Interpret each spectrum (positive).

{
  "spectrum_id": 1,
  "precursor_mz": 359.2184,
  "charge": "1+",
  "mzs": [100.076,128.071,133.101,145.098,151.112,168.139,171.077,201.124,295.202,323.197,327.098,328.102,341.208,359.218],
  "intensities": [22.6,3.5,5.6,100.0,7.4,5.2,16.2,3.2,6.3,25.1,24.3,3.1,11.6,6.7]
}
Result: Ion C17H31N2O6+, likely [M+H]+ of C17H30N2O6; structure open. Likely class: Carboxylic acids and derivatives. (p = 0.98). Eluted at 3.3 min.
Fragment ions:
  359.218 C17H31N2O6+ (precursor)
  341.208 C17H29N2O5+ loss of H2O
  323.197 C17H27N2O4+ loss of 2 H2O
  295.202 C16H27N2O3+ loss of CH2O2 + H2O
  171.077 C7H11N2O3+
  168.139 C10H18NO+
  151.112 C10H15O+
  145.098 C6H13N2O2+
  133.101 C10H13+
  100.076 C5H10NO+

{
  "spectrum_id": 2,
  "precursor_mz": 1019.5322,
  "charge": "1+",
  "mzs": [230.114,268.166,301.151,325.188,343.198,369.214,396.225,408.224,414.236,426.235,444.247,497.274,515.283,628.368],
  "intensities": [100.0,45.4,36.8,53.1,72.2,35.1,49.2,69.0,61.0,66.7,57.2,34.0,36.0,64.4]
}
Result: Unknown. Eluted at 2.6 min.

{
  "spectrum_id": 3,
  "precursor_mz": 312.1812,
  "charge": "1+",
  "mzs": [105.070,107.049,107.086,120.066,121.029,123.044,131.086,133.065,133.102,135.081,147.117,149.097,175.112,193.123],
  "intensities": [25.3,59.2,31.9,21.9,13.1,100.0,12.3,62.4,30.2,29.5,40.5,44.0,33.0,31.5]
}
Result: Ion C16H26NO5+, likely [M+H]+ of C16H25NO5; structure open. (p = 0.92). Eluted at 3.7 min.
Fragment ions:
  193.123 C12H17O2+
  175.112 C12H15O+
  149.097 C10H13O+
  147.117 C11H15+
  135.081 C9H11O+
  133.102 C10H13+
  133.065 C9H9O+
  131.086 C10H11+
  123.044 C7H7O2+
  121.029 C7H5O2+
  120.066 C4H10NO3+
  107.086 C8H11+
  107.049 C7H7O+
  105.070 C8H9+
Chance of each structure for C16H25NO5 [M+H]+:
  CCC=CCC1C(=O)CCC1CC(=O)NC(C(=O)O)C(C)O (in silico) (18%)
  other (82%)

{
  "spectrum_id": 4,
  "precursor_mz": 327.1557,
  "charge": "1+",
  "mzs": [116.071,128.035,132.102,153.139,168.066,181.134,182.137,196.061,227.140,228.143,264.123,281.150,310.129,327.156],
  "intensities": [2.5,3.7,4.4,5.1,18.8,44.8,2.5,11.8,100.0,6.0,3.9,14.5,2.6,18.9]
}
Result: Ion C15H23N2O6+, likely [M+H]+ of C15H22N2O6; structure open. Likely class: Carboxylic acids and derivatives. (p = 0.86). Eluted at 2.6 min.
Fragment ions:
  327.156 C15H23N2O6+ (precursor)
  281.150 C14H21N2O4+ loss of CH2O2
  227.140 C11H19N2O3+
  196.061 C9H10NO4+
  181.134 C10H17N2O+
  168.066 C8H10NO3+
  153.139 C9H17N2+
  132.102 C6H14NO2+

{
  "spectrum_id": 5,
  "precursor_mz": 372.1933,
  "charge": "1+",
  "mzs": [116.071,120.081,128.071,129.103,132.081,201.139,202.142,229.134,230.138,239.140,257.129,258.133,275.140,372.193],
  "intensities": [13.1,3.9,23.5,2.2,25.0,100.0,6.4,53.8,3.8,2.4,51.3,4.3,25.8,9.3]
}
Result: Ion C20H26N3O4+, likely [M+H]+ of C20H25N3O4; structure open. Likely class: Carboxylic acids and derivatives. (p = 0.98). Eluted at 2.8 min.
Fragment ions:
  372.193 C20H26N3O4+ (precursor)
  275.140 C15H19N2O3+ loss of C5H7NO
  257.129 C15H17N2O2+
  229.134 C14H17N2O+
  201.139 C13H17N2+
  132.081 C9H10N+
  128.071 C6H10NO2+
  116.071 C5H10NO2+

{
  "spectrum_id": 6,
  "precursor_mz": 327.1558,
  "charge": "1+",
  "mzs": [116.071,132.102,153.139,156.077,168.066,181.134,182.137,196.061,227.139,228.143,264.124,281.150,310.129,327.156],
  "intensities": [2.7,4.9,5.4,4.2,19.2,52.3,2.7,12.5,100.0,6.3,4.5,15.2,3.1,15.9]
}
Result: Ion C15H23N2O6+, likely [M+H]+ of C15H22N2O6; structure open. Likely class: Carboxylic acids and derivatives. (p = 0.86). Eluted at 2.2 min.
Fragment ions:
  327.156 C15H23N2O6+ (precursor)
  281.150 C14H21N2O4+ loss of CH2O2
  264.124 C14H18NO4+ loss of CH5NO2
  227.139 C11H19N2O3+
  196.061 C9H10NO4+
  181.134 C10H17N2O+
  168.066 C8H10NO3+
  153.139 C9H17N2+
  132.102 C6H14NO2+

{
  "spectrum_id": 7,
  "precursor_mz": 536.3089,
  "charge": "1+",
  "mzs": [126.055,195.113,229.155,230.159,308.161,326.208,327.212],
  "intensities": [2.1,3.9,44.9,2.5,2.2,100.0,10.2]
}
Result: Ion C26H42N5O7+, likely [M+H]+ of C26H41N5O7; structure open. Likely class: Polypeptides. (p = 0.99). Eluted at 3.9 min.
Fragment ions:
  326.208 C16H28N3O4+
  229.155 C11H21N2O3+
Chance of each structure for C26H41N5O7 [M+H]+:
  CCC(C)C(NC(=O)C1CCCN1C(=O)C1CCCN1C(=O)C(NC(=O)C1CCC(=O)N1)C(C)C)C(=O)O (in silico) (10%)
  CC(C)CC(NC(=O)C1CCCN1C(=O)C1CCCN1C(=O)C(NC(=O)C1CCC(=O)N1)C(C)C)C(=O)O (in silico) (6%)
  other (84%)

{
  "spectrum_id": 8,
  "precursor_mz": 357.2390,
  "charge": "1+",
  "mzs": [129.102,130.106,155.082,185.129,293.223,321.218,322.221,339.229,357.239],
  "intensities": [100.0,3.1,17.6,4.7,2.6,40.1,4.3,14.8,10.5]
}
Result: Ion C18H33N2O5+, likely [M+H]+ of C18H32N2O5; structure open. Likely class: Carboxylic acids and derivatives. (p = 0.97). Eluted at 3.9 min.
Fragment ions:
  357.239 C18H33N2O5+ (precursor)
  339.229 C18H31N2O4+ loss of H2O
  321.218 C18H29N2O3+ loss of 2 H2O
  185.129 C9H17N2O2+
  155.082 C7H11N2O2+
  129.102 C6H13N2O+

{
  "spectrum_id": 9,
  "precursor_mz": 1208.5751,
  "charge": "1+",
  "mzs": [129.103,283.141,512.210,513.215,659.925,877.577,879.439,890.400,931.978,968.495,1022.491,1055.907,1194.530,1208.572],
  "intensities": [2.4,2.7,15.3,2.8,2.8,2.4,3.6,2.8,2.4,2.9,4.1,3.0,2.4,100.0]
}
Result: No annotation. Eluted at 3.5 min.

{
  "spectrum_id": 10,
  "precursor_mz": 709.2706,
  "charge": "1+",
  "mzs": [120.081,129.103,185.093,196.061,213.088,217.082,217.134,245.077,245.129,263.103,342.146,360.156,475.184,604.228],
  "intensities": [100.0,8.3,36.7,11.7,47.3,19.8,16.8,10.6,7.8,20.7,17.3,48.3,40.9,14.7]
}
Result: Ion C30H41N6O14+, likely [M+H]+ of C30H40N6O14; structure open. Likely class: Polypeptides. (p = 0.99). Eluted at 2.1 min.
Fragment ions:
  360.156 C18H22N3O5+
  342.146 C18H20N3O4+
  245.129 C14H17N2O2+
  217.134 C13H17N2O+
  185.093 C8H13N2O3+
  129.103 C6H13N2O+
  120.081 C8H10N+

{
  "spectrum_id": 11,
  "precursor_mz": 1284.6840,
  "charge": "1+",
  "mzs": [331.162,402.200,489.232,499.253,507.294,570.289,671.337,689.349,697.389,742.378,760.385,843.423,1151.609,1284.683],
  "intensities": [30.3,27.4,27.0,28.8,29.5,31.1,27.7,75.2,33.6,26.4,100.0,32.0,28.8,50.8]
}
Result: Unknown. Eluted at 3.0 min.

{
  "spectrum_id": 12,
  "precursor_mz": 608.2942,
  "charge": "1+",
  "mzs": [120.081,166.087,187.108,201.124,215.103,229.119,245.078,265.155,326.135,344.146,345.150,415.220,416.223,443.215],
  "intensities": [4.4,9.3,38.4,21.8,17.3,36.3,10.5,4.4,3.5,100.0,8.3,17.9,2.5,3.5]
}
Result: Ion C28H42N5O10+, likely [M+H]+ of C28H41N5O10; structure open. Likely class: Carboxylic acids and derivatives. (p = 0.99). Eluted at 2.8 min.
Fragment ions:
  415.220 C18H31N4O7+
  344.146 C14H22N3O7+
  265.155 C14H21N2O3+
  245.078 C9H13N2O6+
  229.119 C10H17N2O4+
  215.103 C9H15N2O4+
  201.124 C9H17N2O3+
  187.108 C8H15N2O3+
  166.087 C9H12NO2+
  120.081 C8H10N+

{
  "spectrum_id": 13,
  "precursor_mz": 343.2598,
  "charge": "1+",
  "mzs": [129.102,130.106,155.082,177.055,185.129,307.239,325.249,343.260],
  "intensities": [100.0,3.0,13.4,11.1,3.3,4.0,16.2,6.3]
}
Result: Ion C18H35N2O4+, likely [M+H]+ of C18H34N2O4; structure open. Likely class: Carboxylic acids and derivatives. (p = 0.96). Eluted at 4.0 min.
Fragment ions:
  343.260 C18H35N2O4+ (precursor)
  325.249 C18H33N2O3+ loss of H2O
  177.055 C10H9O3+
  155.082 C7H11N2O2+
  129.102 C6H13N2O+

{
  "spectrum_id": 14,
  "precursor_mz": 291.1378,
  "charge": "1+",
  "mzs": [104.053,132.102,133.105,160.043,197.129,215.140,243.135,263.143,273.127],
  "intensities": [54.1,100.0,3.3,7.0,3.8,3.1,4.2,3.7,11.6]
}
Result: Ion C12H23N2O4S+, likely [M+H]+ of C12H22N2O4S; structure open. Likely class: Carboxylic acids and derivatives. (p = 0.99). Eluted at 3.0 min.
Fragment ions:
  273.127 C12H21N2O3S+ loss of H2O
  243.135 C11H19N2O4+ loss of CH4S
  160.043 C6H10NO2S+
  132.102 C6H14NO2+
  104.053 C4H10NS+
Chance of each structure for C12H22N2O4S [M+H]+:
  CSCCC(NC=O)C(=O)NC(CC(C)C)C(=O)O (18%)
  CCC(C)C(NC(=O)C(CCSC)NC=O)C(=O)O (in silico) (6%)
  other (76%)

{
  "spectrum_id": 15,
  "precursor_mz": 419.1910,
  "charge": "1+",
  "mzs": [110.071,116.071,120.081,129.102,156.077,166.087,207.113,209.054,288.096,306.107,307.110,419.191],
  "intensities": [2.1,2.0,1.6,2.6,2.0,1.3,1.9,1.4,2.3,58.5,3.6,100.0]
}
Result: Ion C18H28N4NaO6+, likely [M+Na]+ of C18H28N4O6; structure open. (p = 0.99). Eluted at 2.3 min.
Fragment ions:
  419.191 C18H28N4NaO6+ (precursor)
  288.096 C12H15N3NaO4+
  129.102 C6H13N2O+

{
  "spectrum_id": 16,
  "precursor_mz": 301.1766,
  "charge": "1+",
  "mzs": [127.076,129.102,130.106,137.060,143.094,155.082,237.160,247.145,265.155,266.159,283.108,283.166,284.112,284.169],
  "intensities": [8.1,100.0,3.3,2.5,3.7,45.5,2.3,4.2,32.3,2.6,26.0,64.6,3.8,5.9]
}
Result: Ion C14H25N2O5+, likely [M+H]+ of C14H24N2O5; structure open. Likely class: Carboxylic acids and derivatives. (p = 0.92). Eluted at 2.2 min.
Fragment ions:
  283.166 C14H23N2O4+ loss of H2O
  265.155 C14H21N2O3+ loss of 2 H2O
  247.145 C14H19N2O2+ loss of 3 H2O
  155.082 C7H11N2O2+
  129.102 C6H13N2O+
  127.076 C7H11O2+

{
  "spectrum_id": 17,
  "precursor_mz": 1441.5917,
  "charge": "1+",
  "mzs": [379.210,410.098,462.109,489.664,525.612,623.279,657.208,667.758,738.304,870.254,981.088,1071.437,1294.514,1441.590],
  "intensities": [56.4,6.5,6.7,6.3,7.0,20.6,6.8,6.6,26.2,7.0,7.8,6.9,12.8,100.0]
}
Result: Unknown. Eluted at 3.4 min.

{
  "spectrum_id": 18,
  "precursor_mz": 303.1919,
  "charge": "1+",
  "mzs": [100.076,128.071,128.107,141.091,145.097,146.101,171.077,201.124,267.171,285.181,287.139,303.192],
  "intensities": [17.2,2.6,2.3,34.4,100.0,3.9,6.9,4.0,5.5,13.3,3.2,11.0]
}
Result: Best ion formula, uncertain: C14H27N2O5+. (p = 0.64). Eluted at 2.1 min.
Fragment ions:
  303.192 C14H27N2O5+ (precursor)
  285.181 C14H25N2O4+ loss of H2O
  267.171 C14H23N2O3+ loss of 2 H2O
  201.124 C9H17N2O3+
  171.077 C7H11N2O3+
  145.097 C6H13N2O2+
  141.091 C8H13O2+
  100.076 C5H10NO+

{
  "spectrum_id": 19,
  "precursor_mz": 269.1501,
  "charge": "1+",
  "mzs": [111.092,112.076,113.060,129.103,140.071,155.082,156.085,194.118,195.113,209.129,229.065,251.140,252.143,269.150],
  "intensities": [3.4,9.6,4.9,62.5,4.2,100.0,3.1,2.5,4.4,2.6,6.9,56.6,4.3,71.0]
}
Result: Best ion formula, uncertain: C13H21N2O4+. (p = 0.64). Eluted at 1.9 min.
Fragment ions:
  269.150 C13H21N2O4+ (precursor)
  251.140 C13H19N2O3+ loss of H2O
  195.113 C10H15N2O2+ loss of C3H6O2
  155.082 C7H11N2O2+
  140.071 C7H10NO2+
  129.103 C6H13N2O+
  113.060 C6H9O2+
  112.076 C6H10NO+

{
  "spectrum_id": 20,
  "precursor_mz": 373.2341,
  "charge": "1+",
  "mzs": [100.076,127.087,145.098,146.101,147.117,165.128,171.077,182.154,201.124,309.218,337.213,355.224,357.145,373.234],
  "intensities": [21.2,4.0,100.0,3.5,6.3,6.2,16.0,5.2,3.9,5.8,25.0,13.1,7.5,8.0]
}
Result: Ion C18H33N2O6+, likely [M+H]+ of C18H32N2O6; structure open. (p = 0.98). Eluted at 3.7 min.
Fragment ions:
  373.234 C18H33N2O6+ (precursor)
  355.224 C18H31N2O5+ loss of H2O
  337.213 C18H29N2O4+ loss of 2 H2O
  309.218 C17H29N2O3+ loss of CH2O2 + H2O
  182.154 C11H20NO+
  171.077 C7H11N2O3+
  165.128 C11H17O+
  147.117 C11H15+
  145.098 C6H13N2O2+
  100.076 C5H10NO+

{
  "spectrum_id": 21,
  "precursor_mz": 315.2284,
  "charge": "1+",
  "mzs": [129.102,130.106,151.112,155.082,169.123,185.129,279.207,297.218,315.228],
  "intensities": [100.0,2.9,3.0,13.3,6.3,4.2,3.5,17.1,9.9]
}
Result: Ion C16H31N2O4+, likely [M+H]+ of C16H30N2O4; structure open. Likely class: Carboxylic acids and derivatives. (p = 0.83). Eluted at 3.1 min.
Fragment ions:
  315.228 C16H31N2O4+ (precursor)
  297.218 C16H29N2O3+ loss of H2O
  185.129 C9H17N2O2+
  169.123 C10H17O2+
  155.082 C7H11N2O2+
  129.102 C6H13N2O+

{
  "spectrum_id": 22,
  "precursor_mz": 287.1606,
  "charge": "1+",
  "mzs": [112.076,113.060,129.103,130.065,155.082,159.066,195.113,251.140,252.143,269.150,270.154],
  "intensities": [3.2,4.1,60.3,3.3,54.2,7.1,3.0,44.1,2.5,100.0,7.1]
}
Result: Ion C13H23N2O5+, likely [M+H]+ of C13H22N2O5; structure open. Likely class: Carboxylic acids and derivatives. (p = 0.82). Eluted at 1.9 min.
Fragment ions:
  269.150 C13H21N2O4+ loss of H2O
  251.140 C13H19N2O3+ loss of 2 H2O
  159.066 C7H11O4+
  155.082 C7H11N2O2+
  129.103 C6H13N2O+
  113.060 C6H9O2+

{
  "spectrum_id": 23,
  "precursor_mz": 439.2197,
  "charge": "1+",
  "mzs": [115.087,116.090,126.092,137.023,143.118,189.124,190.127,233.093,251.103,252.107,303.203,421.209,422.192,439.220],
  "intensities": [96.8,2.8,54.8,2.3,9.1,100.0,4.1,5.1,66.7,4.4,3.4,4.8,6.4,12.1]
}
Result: Ion C20H31N4O7+, likely [M+H]+ of C20H30N4O7; structure open. Likely class: Carboxylic acids and derivatives. (p = 0.99). Eluted at 1.8 min.
Fragment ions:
  439.220 C20H31N4O7+ (precursor)
  422.192 C20H28N3O7+ loss of NH3
  421.209 C20H29N4O6+ loss of H2O
  251.103 C12H15N2O4+
  233.093 C12H13N2O3+
  189.124 C8H17N2O3+
  143.118 C7H15N2O+
  126.092 C7H12NO+
  115.087 C5H11N2O+

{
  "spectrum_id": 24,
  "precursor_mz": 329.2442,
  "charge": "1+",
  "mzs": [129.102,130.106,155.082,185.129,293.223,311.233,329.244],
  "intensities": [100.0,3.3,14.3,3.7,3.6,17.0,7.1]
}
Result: Ion C17H33N2O4+, likely [M+H]+ of C17H32N2O4; structure open. (p = 0.93). Eluted at 3.5 min.
Fragment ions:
  329.244 C17H33N2O4+ (precursor)
  311.233 C17H31N2O3+ loss of H2O
  155.082 C7H11N2O2+
  129.102 C6H13N2O+

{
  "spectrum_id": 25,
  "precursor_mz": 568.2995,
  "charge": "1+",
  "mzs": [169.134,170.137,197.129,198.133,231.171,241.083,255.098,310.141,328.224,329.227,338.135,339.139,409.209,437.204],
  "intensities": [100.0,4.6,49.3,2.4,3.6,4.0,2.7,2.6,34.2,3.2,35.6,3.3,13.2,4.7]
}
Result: Ion C26H42N5O9+, likely [M+H]+ of C26H41N5O9; structure open. Likely class: Polypeptides. (p = 0.98). Eluted at 3.0 min.
Fragment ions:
  437.204 C20H29N4O7+
  409.209 C19H29N4O6+
  338.135 C15H20N3O6+
  328.224 C16H30N3O4+
  241.083 C10H13N2O5+
  197.129 C10H17N2O2+
  169.134 C9H17N2O+
Chance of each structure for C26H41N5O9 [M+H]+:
  CC(C)CC(NC(=O)C(NC(=O)C1CCCN1C(=O)C(CCC(=O)O)NC(=O)C1CCC(=O)N1)C(C)C)C(=O)O (in silico) (8%)
  CCC(C)C(NC(=O)C(NC(=O)C1CCCN1C(=O)C(CCC(=O)O)NC(=O)C1CCC(=O)N1)C(C)C)C(=O)O (in silico) (3%)
  other (89%)

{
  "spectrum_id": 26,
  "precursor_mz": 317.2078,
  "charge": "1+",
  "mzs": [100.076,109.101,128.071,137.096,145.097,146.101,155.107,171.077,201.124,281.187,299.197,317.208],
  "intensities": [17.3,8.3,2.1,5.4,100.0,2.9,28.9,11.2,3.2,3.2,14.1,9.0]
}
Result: Ion C15H29N2O5+, likely [M+H]+ of C15H28N2O5; structure open. Likely class: Carboxylic acids and derivatives. (p = 0.85). Eluted at 2.4 min.
Fragment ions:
  317.208 C15H29N2O5+ (precursor)
  299.197 C15H27N2O4+ loss of H2O
  171.077 C7H11N2O3+
  155.107 C9H15O2+
  145.097 C6H13N2O2+
  137.096 C9H13O+
  109.101 C8H13+
  100.076 C5H10NO+

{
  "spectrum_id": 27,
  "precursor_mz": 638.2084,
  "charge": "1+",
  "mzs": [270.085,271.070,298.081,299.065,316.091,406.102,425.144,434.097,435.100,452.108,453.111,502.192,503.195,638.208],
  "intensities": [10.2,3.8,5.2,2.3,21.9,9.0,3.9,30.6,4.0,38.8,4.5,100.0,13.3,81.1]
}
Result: The ion is C28H33N5NaO11+. This ion alone may not settle the call. (p = 0.94). Eluted at 3.2 min.
Fragment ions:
  638.208 C28H33N5NaO11+ (precursor)
  298.081 C13H13N3NaO4+
  270.085 C12H13N3NaO3+

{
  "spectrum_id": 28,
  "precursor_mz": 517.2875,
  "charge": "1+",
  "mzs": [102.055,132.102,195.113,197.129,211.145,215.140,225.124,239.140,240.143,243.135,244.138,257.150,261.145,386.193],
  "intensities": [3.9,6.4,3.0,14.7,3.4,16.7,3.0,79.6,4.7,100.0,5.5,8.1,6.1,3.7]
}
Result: Not annotated. Eluted at 3.5 min.

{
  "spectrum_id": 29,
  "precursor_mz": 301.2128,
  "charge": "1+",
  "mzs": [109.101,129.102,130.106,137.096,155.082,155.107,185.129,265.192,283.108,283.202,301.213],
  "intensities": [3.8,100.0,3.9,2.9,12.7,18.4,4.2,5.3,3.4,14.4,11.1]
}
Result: Ion C15H29N2O4+, likely [M+H]+ of C15H28N2O4; structure open. Likely class: Carboxylic acids and derivatives. (p = 0.90). Eluted at 2.6 min.
Fragment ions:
  301.213 C15H29N2O4+ (precursor)
  283.202 C15H27N2O3+ loss of H2O
  265.192 C15H25N2O2+ loss of 2 H2O
  185.129 C9H17N2O2+
  155.107 C9H15O2+
  155.082 C7H11N2O2+
  129.102 C6H13N2O+

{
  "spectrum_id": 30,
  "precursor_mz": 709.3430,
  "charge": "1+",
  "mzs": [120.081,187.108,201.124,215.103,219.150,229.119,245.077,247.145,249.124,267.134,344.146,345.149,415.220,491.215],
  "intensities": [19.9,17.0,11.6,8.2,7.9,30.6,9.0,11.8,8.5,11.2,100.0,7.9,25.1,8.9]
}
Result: Ion C32H49N6O12+, likely [M+H]+ of C32H48N6O12; structure open. Likely class: Carboxylic acids and derivatives. (p = 0.99). Eluted at 2.7 min.
Fragment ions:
  344.146 C14H22N3O7+
  249.124 C13H17N2O3+
  247.145 C14H19N2O2+
  219.150 C13H19N2O+
  201.124 C9H17N2O3+
  187.108 C8H15N2O3+
  120.081 C8H10N+

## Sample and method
Organism: Streptomyces sp.
MS platform: Q Exactive
Sample metadata: time: 14 days; extract: methanol; medium: ISP-2 agar; method: C18 reversed phase, positive mode DDA, Q Exactive; material: culture extract
Data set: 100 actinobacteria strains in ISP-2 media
Tags: Streptomyces, Natural Products, Actinobacteria
